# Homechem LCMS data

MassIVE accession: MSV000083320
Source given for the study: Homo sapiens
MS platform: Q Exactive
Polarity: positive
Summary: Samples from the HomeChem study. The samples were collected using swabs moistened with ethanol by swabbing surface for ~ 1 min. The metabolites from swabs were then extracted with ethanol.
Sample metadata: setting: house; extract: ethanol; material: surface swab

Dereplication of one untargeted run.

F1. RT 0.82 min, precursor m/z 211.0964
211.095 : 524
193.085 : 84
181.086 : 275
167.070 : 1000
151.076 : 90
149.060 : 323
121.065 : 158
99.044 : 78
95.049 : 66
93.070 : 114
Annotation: No annotation.

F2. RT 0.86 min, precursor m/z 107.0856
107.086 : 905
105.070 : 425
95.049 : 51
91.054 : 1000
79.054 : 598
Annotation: Ion formula C8H11+; adduct and structure open.
Candidates for C8H12O [M+H-H2O]+, with the chance of each: 2,5-dimethylcyclohexa-2,4-dien-1-ol, CC1=CC=C(C)C(O)C1: 0.07; 1,5-dimethylcyclohexa-2,4-dien-1-ol, CC1=CC=CC(C)(O)C1: 0.06; 1,4-dimethylcyclohexa-2,4-dien-1-ol, CC1=CCC(C)(O)C=C1: 0.05; other: 0.82
Annotated peaks: 107.086: C8H11+ (precursor); 91.054: C7H7+ (CH4 lost); 79.054: C6H7+ (C2H4 lost)

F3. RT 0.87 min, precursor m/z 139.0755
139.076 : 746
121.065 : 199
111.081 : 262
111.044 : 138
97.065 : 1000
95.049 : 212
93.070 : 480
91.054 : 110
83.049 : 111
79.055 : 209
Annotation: Ion formula C8H11O2+; adduct and structure open.
Annotated peaks: 139.076: C8H11O2+ (precursor); 121.065: C8H9O+ (H2O lost); 111.081: C7H11O+ (CO lost); 111.044: C6H7O2+ (C2H4 lost); 97.065: C6H9O+ (C2H2O lost); 95.049: C6H7O+ (C2H4O lost); 93.070: C7H9+ (CH2O2 lost); 91.054: C7H7+ (CH4O2 lost); 83.049: C5H7O+ (C3H4O lost); 79.055: C6H7+ (C2H4O2 lost)

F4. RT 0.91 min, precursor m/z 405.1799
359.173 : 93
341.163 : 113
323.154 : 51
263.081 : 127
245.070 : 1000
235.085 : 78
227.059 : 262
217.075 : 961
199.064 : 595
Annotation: No confident match or formula.

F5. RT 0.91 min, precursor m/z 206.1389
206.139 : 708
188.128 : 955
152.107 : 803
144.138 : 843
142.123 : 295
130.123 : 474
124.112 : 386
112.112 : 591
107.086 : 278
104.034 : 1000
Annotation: Likely formula C9H19NO4 ([M+H]+, ion C9H20NO4+). Likely class: Carboxylic acids and derivatives.
Annotated peaks: 206.139: C9H20NO4+ (precursor); 188.128: C9H18NO3+ (H2O lost); 152.107: C9H14NO+ (3 H2O lost); 144.138: C8H18NO+ (CH2O3 lost); 142.123: C8H16NO+ (CH2O2 + H2O lost); 130.123: C7H16NO+ (C2H4O3 lost); 124.112: C8H14N+ (CH6O4 lost); 112.112: C7H14N+ (C2H6O4 lost); 107.086: C8H11+ (CH9NO4 lost); 104.034: C3H6NO3+

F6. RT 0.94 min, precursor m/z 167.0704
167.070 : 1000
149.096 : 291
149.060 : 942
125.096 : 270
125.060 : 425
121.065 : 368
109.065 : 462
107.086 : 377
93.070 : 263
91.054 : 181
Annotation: Ion formula C9H11O3+; adduct and structure open.
Annotated peaks: 167.070: C9H11O3+ (precursor); 149.060: C9H9O2+ (H2O lost); 125.060: C7H9O2+ (C2H2O lost); 121.065: C8H9O+ (CH2O2 lost); 109.065: C7H9O+ (C2H2O2 lost); 93.070: C7H9+ (C2H2O3 lost); 91.054: C7H7+ (C2H4O3 lost)

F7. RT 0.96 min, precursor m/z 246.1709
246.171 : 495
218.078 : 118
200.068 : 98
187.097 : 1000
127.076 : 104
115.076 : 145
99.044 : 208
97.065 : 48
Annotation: Tentative composition C12H24NO4+.
Annotated peaks: 246.171: C12H24NO4+ (precursor); 187.097: C9H15O4+ (C3H9N lost); 127.076: C7H11O2+; 115.076: C6H11O2+; 99.044: C5H7O2+; 97.065: C6H9O+

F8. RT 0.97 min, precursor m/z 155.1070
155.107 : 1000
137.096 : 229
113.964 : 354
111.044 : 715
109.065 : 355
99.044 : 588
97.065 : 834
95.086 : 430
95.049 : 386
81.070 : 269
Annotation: Likely formula C9H14O2 ([M+H]+, ion C9H15O2+).
Annotated peaks: 155.107: C9H15O2+ (precursor); 137.096: C9H13O+ (H2O lost); 111.044: C6H7O2+ (C3H8 lost); 109.065: C7H9O+ (C2H6O lost); 99.044: C5H7O2+ (C4H8 lost); 97.065: C6H9O+ (C3H6O lost); 95.086: C7H11+ (C2H4O2 lost); 95.049: C6H7O+ (C3H8O lost); 81.070: C6H9+ (C3H6O2 lost)
